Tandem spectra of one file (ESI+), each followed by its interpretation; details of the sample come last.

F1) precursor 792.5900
81.983:3 86.096:3 95.966:3 184.073:100[C5H15NO4P+] 205.211:3 326.038:3 464.072:3 651.534:12 652.411:3 783.320:3
ID: Lipid: PC O-38:6 (C46H82NO7P, [M+H]+). Only the total of carbons and double bonds is known.

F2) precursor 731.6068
184.073:100[C5H15NO4P+]
ID: Lipid: SM 36:1;O2 (C41H83N2O6P, [M+H]+).

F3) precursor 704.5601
184.073:100[C5H15NO4P+] 389.861:2 563.500:8 704.557:2[C39H79NO7P+ (precursor)]
ID: Lipid: PC O-31:1 (C39H78NO7P, [M+H]+). Sum composition; the individual chains are not resolved.

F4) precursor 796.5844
184.073:100[C5H15NO4P+] 226.935:2
ID: Best ion formula, uncertain: C45H83NO8P+.

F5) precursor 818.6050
130.958:3 163.967:3 184.074:100[C5H15NO4P+] 213.898:4 365.758:3 431.830:3 502.731:4 533.761:4 596.791:3
ID: Lipid: PC O-40:7 (C48H84NO7P, [M+H]+).

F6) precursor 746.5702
184.073:100[C5H15NO4P+] 746.570:3[C41H81NO8P+ (precursor)]
ID: [M+H]+ of PC 33:1, C41H80NO8P.

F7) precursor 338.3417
55.055:2[C4H7+] 57.070:13[C4H9+] 67.054:5[C5H7+] 69.070:12[C5H9+] 71.086:12[C5H11+] 81.070:14[C6H9+] 83.086:24[C6H11+] 85.101:6[C6H13+] 95.086:19[C7H11+] 97.065:3[C6H9O+] 97.101:24[C7H13+] 100.076:7[C5H10NO+] 109.101:16[C8H13+] 111.080:6[C7H11O+] 111.117:16[C8H15+] 114.091:7[C6H12NO+] 121.101:9[C9H13+] 123.117:10[C9H15+] 125.096:3[C8H13O+] 125.133:3[C9H17+] 128.107:11[C7H14NO+] 135.117:14[C10H15+] 137.132:5[C10H17+] 139.112:5[C9H15O+] 142.123:6[C8H16NO+] 149.133:12[C11H17+] 156.139:3[C9H18NO+] 163.149:8[C12H19+] 167.143:2[C11H19O+] 170.154:3[C10H20NO+] 177.164:6[C13H21+] 198.186:3[C12H24NO+] 282.280:3 303.304:31[C22H39+ loss of H2O + NH3] 321.315:29[C22H41O+ loss of NH3] 338.342:100[C22H44NO+ (precursor)]
ID: Lipid FA 22:1 amide (C22H43NO, [M+H]+), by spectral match. The chain is known only by its carbons and double bonds.

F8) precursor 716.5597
184.073:100[C5H15NO4P+] 575.504:14[C37H67O4+] 716.563:3[C40H79NO7P+ (precursor)]
ID: C40H79NO7P+; most likely C40H78NO7P as [M+H]+. No structure assigned.

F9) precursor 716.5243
184.073:100[C5H15NO4P+] 339.290:2 575.504:22[C37H67O4+]
ID: Composition C39H75NO8P+; not identified further. Likely class: Glycerophospholipids.

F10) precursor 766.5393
57.070:4 67.054:3 71.086:3 79.054:2 81.070:9[C6H9+] 83.086:2 91.054:3 95.086:4 109.101:3 117.070:3 119.086:2 121.101:3 131.085:4[C10H11+] 145.102:3 164.009:3 184.073:27[C5H15NO4P+] 185.133:3 201.163:2 306.821:2 328.263:4 341.305:60[C21H41O3+] 625.519:100[C41H69O4+] 654.508:2 687.235:2
ID: Composition C43H77NO8P+; not identified further. Likely class: Glycerophospholipids.

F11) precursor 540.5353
69.895:2 75.883:3 256.264:19[C16H34NO+] 283.264:5[C18H35O2+] 284.294:5[C18H38NO+] 311.294:10[C20H39O2+] 540.534:100[C34H70NO3+ (precursor)]
ID: Composition C34H70NO3+; not identified further.

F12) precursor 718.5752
184.073:100[C5H15NO4P+] 718.570:3[C40H81NO7P+ (precursor)]
ID: Lipid: PC O-32:1 (C40H80NO7P, [M+H]+).

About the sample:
Organism or sample type: Homo sapiens
Instrument: Thermo Q Exactive Orbitrap
Study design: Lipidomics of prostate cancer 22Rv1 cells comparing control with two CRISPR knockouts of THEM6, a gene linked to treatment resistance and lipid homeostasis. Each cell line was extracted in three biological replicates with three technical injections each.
Sample: extract: butanol-methanol 1:1; genotype: wild type control; strain: 22Rv1; material: prostate cancer cells; chromatography: Reversed phase; Acquity CSH C18 (100 x 2.1mm, 1.7um)
Project: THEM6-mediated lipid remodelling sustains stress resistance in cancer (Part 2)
